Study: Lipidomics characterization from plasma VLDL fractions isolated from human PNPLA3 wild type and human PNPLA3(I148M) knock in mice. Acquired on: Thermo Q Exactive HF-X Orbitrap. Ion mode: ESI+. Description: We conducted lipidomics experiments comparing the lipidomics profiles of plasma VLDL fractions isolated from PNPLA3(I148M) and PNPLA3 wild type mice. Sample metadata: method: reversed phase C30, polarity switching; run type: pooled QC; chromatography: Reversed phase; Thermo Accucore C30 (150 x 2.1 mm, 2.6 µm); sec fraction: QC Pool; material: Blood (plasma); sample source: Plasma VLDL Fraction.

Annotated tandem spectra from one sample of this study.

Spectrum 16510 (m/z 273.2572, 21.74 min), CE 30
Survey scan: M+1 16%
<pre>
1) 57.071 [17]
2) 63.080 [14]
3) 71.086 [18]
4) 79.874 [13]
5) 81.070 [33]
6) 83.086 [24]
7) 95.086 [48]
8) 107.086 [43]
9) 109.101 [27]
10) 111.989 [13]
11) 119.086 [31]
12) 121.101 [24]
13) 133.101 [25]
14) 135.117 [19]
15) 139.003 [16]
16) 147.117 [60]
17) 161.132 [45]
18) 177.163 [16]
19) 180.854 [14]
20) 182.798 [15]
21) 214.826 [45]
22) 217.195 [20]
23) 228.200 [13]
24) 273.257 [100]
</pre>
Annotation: The ion is C20H33+. (p = 0.97).
Peak assignments: m/z 57.071 C4H9+; m/z 71.086 C5H11+; m/z 81.070 C6H9+; m/z 83.086 C6H11+; m/z 95.086 C7H11+; m/z 107.086 C8H11+; m/z 109.101 C8H13+; m/z 119.086 C9H11+; m/z 121.101 C9H13+; m/z 133.101 C10H13+; m/z 135.117 C10H15+; m/z 147.117 C11H15+; m/z 161.132 C12H17+; m/z 177.163 C13H21+ (C7H12 lost); m/z 217.195 C16H25+ (C4H8 lost); m/z 273.257 precursor

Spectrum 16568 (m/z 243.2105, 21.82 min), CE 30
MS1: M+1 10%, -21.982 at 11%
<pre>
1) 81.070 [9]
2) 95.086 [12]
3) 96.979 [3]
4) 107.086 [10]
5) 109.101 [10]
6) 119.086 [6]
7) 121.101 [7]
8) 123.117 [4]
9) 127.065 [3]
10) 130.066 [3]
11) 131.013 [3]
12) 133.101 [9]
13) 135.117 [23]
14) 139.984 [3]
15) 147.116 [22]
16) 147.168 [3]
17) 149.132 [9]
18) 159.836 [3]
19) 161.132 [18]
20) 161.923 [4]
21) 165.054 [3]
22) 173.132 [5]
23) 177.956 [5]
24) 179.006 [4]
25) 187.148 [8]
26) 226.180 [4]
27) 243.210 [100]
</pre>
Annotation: The ion is C18H27+. (p = 1.00).
Peak assignments: m/z 81.070 C6H9+; m/z 95.086 C7H11+; m/z 107.086 C8H11+; m/z 109.101 C8H13+; m/z 119.086 C9H11+; m/z 121.101 C9H13+; m/z 123.117 C9H15+; m/z 133.101 C10H13+; m/z 135.117 C10H15+; m/z 147.116 C11H15+ (C7H12 lost); m/z 149.132 C11H17+ (C7H10 lost); m/z 161.132 C12H17+ (C6H10 lost); m/z 173.132 C13H17+ (C5H10 lost); m/z 187.148 C14H19+ (C4H8 lost); m/z 243.210 precursor

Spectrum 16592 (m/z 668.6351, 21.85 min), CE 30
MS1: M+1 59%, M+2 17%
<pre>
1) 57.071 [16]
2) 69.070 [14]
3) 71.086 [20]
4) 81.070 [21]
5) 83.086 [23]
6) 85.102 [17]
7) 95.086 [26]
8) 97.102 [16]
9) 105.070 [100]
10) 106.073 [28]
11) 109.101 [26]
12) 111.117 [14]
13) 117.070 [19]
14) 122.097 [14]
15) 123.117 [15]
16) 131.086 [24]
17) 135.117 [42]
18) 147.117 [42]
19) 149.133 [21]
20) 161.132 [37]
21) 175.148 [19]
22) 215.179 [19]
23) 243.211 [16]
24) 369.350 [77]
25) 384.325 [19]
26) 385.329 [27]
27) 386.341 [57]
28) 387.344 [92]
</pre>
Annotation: [M+NH4]+ of CE 18:1, C45H78O2 (rule-based lipid annotation). The chain is known only by its carbons and double bonds.
Peak assignments: m/z 57.071 C4H9+; m/z 69.070 C5H9+; m/z 71.086 C5H11+; m/z 81.070 C6H9+; m/z 83.086 C6H11+; m/z 85.102 C6H13+; m/z 95.086 C7H11+; m/z 97.102 C7H13+; m/z 105.070 C8H9+; m/z 109.101 C8H13+; m/z 111.117 C8H15+; m/z 117.070 C9H9+; m/z 122.097 C8H12N+; m/z 123.117 C9H15+; m/z 131.086 C10H11+; m/z 135.117 C10H15+; m/z 147.117 C11H15+; m/z 149.133 C11H17+; m/z 161.132 C12H17+; m/z 175.148 C13H19+; m/z 215.179 C16H23+; m/z 243.211 C18H27+

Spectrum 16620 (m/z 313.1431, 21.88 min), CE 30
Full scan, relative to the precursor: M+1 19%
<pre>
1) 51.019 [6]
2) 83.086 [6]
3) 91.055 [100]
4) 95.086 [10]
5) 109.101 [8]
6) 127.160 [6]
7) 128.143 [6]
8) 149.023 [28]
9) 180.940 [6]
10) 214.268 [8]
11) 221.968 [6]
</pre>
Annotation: Benzyl butyl phthalate, CCCCOC(=O)c1ccccc1C(=O)OCc1ccccc1 or a close isomer (C19H20O4, [M+H]+). Class: Benzene and substituted derivatives. (p = 0.93).
Structure candidates for C19H20O4 [M+H]+, most likely first: Benzyl butyl phthalate, CCCCOC(=O)c1ccccc1C(=O)OCc1ccccc1: 0.45; none of these: 0.55
Peak assignments: m/z 83.086 C6H11+; m/z 91.055 C7H7+; m/z 95.086 C7H11+; m/z 109.101 C8H13+; m/z 149.023 C8H5O3+

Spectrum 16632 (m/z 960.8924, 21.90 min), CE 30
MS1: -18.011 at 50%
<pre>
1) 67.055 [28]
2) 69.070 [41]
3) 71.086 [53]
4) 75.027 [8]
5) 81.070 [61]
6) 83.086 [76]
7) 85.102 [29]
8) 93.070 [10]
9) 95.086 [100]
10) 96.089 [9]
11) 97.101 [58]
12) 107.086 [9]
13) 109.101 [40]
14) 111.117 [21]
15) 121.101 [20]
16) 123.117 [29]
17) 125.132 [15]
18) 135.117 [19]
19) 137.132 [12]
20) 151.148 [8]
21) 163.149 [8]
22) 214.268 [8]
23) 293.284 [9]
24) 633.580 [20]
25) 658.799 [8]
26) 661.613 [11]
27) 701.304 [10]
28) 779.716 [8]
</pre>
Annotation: Lipid: TG 58:2 (C61H114O6, [M+NH4]+).
Peak assignments: m/z 67.055 C5H7+; m/z 69.070 C5H9+; m/z 71.086 C5H11+; m/z 81.070 C6H9+; m/z 83.086 C6H11+; m/z 85.102 C6H13+; m/z 93.070 C7H9+; m/z 95.086 C7H11+; m/z 97.101 C7H13+; m/z 107.086 C8H11+; m/z 109.101 C8H13+; m/z 111.117 C8H15+; m/z 121.101 C9H13+; m/z 123.117 C9H15+; m/z 125.132 C9H17+; m/z 135.117 C10H15+; m/z 137.132 C10H17+; m/z 151.148 C11H19+; m/z 163.149 C12H19+; m/z 293.284 C20H37O+; m/z 661.613 C43H81O4+

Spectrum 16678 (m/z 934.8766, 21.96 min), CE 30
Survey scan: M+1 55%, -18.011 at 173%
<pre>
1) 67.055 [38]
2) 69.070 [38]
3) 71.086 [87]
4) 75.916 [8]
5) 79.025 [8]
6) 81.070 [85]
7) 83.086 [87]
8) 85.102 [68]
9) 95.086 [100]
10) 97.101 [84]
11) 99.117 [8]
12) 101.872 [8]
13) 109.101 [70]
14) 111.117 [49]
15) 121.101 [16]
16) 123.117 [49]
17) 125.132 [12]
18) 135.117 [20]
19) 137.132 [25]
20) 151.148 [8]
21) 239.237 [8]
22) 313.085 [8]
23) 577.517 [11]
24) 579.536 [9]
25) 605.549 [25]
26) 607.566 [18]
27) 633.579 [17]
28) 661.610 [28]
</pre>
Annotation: [M+NH4]+ of TG 56:1, C59H112O6 (rule-based lipid annotation). Sum composition; the individual chains are not resolved.
Peak assignments: m/z 67.055 C5H7+; m/z 69.070 C5H9+; m/z 71.086 C5H11+; m/z 81.070 C6H9+; m/z 83.086 C6H11+; m/z 85.102 C6H13+; m/z 95.086 C7H11+; m/z 97.101 C7H13+; m/z 99.117 C7H15+; m/z 109.101 C8H13+; m/z 111.117 C8H15+; m/z 121.101 C9H13+; m/z 123.117 C9H15+; m/z 125.132 C9H17+; m/z 135.117 C10H15+; m/z 137.132 C10H17+; m/z 151.148 C11H19+; m/z 239.237 C16H31O+; m/z 579.536 C37H71O4+; m/z 607.566 C39H75O4+

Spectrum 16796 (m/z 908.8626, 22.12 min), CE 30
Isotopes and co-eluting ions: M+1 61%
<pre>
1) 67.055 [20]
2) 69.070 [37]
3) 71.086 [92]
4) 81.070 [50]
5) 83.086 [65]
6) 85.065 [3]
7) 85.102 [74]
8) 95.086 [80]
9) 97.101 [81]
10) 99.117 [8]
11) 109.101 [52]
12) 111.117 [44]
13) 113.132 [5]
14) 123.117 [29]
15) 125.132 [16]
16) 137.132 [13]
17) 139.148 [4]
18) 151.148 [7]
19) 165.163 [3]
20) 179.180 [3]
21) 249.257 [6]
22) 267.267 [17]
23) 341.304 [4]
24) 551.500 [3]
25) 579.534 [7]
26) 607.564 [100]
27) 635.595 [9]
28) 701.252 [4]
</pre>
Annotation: Level 3: TG 54:0 | C57H110O6 | [M+NH4]+. Only the total of carbons and double bonds is known.
Peak assignments: m/z 67.055 C5H7+; m/z 69.070 C5H9+; m/z 71.086 C5H11+; m/z 81.070 C6H9+; m/z 83.086 C6H11+; m/z 85.102 C6H13+; m/z 95.086 C7H11+; m/z 97.101 C7H13+; m/z 99.117 C7H15+; m/z 109.101 C8H13+; m/z 111.117 C8H15+; m/z 113.132 C8H17+; m/z 123.117 C9H15+; m/z 125.132 C9H17+; m/z 137.132 C10H17+; m/z 151.148 C11H19+; m/z 249.257 C18H33+; m/z 579.534 C37H71O4+

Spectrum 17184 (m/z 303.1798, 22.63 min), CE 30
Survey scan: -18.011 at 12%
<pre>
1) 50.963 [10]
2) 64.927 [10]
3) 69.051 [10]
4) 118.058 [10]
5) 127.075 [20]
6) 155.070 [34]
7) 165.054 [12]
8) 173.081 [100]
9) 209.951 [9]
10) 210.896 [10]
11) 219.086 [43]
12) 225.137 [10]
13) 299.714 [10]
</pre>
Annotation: Ion C15H27O6+, likely [M+H]+ of C15H26O6; structure open. (p = 0.91).
Peak assignments: m/z 127.075 C7H11O2+; m/z 155.070 C8H11O3+; m/z 165.054 C9H9O3+; m/z 173.081 C8H13O4+; m/z 219.086 C9H15O6+ (C6H12 lost)

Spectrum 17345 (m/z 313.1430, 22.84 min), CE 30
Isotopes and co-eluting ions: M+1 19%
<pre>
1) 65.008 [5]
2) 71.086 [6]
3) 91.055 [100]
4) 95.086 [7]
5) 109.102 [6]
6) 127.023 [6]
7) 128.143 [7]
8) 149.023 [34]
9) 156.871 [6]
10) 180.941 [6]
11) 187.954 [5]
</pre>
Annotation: The ion is C19H21O4+. Class: Benzene and substituted derivatives. (p = 1.00).
Peak assignments: m/z 71.086 C5H11+; m/z 91.055 C7H7+; m/z 95.086 C7H11+; m/z 109.102 C8H13+; m/z 149.023 C8H5O3+

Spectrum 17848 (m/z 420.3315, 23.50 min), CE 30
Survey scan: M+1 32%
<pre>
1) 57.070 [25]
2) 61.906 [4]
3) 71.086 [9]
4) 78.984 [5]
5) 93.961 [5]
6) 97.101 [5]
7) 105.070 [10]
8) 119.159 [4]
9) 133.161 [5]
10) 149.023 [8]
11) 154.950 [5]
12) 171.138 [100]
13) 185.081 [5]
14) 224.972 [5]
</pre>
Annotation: Ion C22H46NO6+, likely [M+NH4]+ of C22H42O6; structure open. (p = 0.91).
Structure candidates for C22H42O6 [M+NH4]+, most likely first: Triethylene glycol bis(2-ethylhexanoate), CCCCC(CC)C(=O)OCCOCCOCCOC(=O)C(CC)CCCC: 0.22; none of these: 0.78
Peak assignments: m/z 57.070 C4H9+; m/z 71.086 C5H11+; m/z 97.101 C7H13+; m/z 105.070 C8H9+; m/z 171.138 C10H19O2+; m/z 185.081 C9H13O4+

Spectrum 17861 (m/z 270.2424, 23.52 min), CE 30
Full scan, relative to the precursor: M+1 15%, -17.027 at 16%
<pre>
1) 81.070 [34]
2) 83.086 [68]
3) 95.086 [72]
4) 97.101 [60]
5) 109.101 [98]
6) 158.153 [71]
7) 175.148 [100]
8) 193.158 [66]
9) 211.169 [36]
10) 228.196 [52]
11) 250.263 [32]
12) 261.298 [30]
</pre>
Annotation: The ion is C16H32NO2+. (p = 0.99).
Peak assignments: m/z 81.070 C6H9+; m/z 83.086 C6H11+; m/z 95.086 C7H11+; m/z 97.101 C7H13+; m/z 109.101 C8H13+; m/z 158.153 C9H20NO+; m/z 175.148 C13H19+ (C3H13NO2 lost); m/z 193.158 C13H21O+ (C3H11NO lost); m/z 211.169 C13H23O2+ (C3H9N lost); m/z 228.196 C13H26NO2+ (C3H6 lost)

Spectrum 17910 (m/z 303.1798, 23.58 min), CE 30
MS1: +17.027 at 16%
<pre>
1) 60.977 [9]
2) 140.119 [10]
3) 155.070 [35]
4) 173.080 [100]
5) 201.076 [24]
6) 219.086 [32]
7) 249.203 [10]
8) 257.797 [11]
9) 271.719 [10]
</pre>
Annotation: Ion C15H27O6+, likely [M+H]+ of C15H26O6; structure open. (p = 0.93).
Peak assignments: m/z 155.070 C8H11O3+; m/z 173.080 C8H13O4+; m/z 201.076 C9H13O5+; m/z 219.086 C9H15O6+ (C6H12 lost)

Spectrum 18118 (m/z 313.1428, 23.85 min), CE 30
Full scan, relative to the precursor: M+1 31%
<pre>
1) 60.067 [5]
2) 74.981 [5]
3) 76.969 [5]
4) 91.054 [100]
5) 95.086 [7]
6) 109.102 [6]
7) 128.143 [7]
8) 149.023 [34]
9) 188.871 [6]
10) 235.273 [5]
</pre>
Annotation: Benzyl butyl phthalate, CCCCOC(=O)c1ccccc1C(=O)OCc1ccccc1 or a close isomer (C19H20O4, [M+H]+). Class: Benzene and substituted derivatives. (p = 0.94).
Structure candidates for C19H20O4 [M+H]+, most likely first: Benzyl butyl phthalate, CCCCOC(=O)c1ccccc1C(=O)OCc1ccccc1: 0.46; none of these: 0.54
Peak assignments: m/z 91.054 C7H7+; m/z 95.086 C7H11+; m/z 109.102 C8H13+; m/z 149.023 C8H5O3+

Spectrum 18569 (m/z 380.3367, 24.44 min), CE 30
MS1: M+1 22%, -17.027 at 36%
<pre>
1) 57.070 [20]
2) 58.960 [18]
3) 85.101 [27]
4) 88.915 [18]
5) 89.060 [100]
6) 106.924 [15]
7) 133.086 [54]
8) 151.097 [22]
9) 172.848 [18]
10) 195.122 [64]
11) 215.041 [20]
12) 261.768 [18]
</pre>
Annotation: 3,6,9,12-Tetraoxatetracosan-1-ol, CCCCCCCCCCCCOCCOCCOCCOCCO or a close isomer (C20H42O5, [M+NH4]+). Class: Organooxygen compounds. (p = 0.92).
Structure candidates for C20H42O5 [M+NH4]+, most likely first: 3,6,9,12-Tetraoxatetracosan-1-ol, CCCCCCCCCCCCOCCOCCOCCOCCO: 0.38; 2-[2-[2-[2-(5-methylundecoxy)ethoxy]ethoxy]ethoxy]ethanol, CCCCCCC(C)CCCCOCCOCCOCCOCCO: 0.05; none of these: 0.57
Peak assignments: m/z 57.070 C4H9+; m/z 85.101 C6H13+; m/z 151.097 C6H15O4+; m/z 195.122 C8H19O5+

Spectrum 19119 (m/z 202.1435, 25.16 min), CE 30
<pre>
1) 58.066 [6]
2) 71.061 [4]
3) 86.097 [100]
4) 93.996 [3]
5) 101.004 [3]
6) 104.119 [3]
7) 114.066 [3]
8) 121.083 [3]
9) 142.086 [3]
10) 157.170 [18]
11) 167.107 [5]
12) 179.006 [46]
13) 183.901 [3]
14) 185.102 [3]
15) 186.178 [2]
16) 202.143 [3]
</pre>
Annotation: The ion is C10H20NO3+. (p = 0.96).
Peak assignments: m/z 58.066 C3H8N+; m/z 86.097 C5H12N+; m/z 167.107 C10H15O2+ (H2O + NH3 lost); m/z 202.143 precursor

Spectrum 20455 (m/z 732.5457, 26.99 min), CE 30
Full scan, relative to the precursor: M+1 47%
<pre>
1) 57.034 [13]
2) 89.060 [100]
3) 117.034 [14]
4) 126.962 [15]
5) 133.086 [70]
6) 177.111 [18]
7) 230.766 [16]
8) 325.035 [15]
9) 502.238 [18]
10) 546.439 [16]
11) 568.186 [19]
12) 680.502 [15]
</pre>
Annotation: Ion C36H78NO13+, likely [M+NH4]+ of C36H74O13; structure open. (p = 0.96).
Structure candidates for C36H74O13 [M+NH4]+, most likely first: CCCCCCCCCCCCOCCOCCOCCOCCOCCOCCOCCOCCOCCOCCOCCOCCO: 0.46; CCCCCCOCCOCCOCCOCCOCCOCCOCCOCCOCCOCCOCCOCCOCCCCCC: 0.10; CCCCCCCOCCOCCOCCOCCOCCOCCOCCOCCOCCOCCOCCOCCOCCCCC: 0.10; CCCCCCCCOCCOCCOCCOCCOCCOCCOCCOCCOCCOCCOCCOCCOCCCC: 0.05; CCCCCCCCCCCCOCCCOCOCCOCCOCCOCCOCCOCCOCCOCCOCCOCCO: 0.03; none of these: 0.26
Peak assignments: m/z 57.034 C3H5O+; m/z 89.060 C4H9O2+; m/z 117.034 C8H5O+; m/z 133.086 C6H13O3+

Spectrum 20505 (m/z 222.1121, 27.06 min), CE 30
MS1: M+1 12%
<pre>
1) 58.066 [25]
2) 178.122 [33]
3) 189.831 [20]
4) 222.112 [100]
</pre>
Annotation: The ion is C12H16NO3+. (p = 0.94).
Peak assignments: m/z 58.066 C3H8N+; m/z 178.122 C11H16NO+ (CO2 lost); m/z 222.112 precursor

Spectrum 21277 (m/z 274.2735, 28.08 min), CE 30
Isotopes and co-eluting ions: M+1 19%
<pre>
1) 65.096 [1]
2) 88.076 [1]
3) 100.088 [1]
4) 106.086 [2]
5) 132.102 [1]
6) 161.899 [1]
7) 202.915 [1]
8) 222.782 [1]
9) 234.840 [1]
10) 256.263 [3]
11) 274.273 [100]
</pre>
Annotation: The ion is C16H36NO2+. (p = 1.00).
Structure candidates, most likely first: Palmitic acid, CCCCCCCCCCCCCCCC(=O)O as [M+NH4]+: 0.30; Lauryldiethanolamine, CCCCCCCCCCCCN(CCO)CCO as [M+H]+: 0.25; none of these: 0.45
Peak assignments: m/z 88.076 C4H10NO+; m/z 106.086 C4H12NO2+; m/z 132.102 C6H14NO2+; m/z 256.263 C16H34NO+ (H2O lost); m/z 274.273 precursor
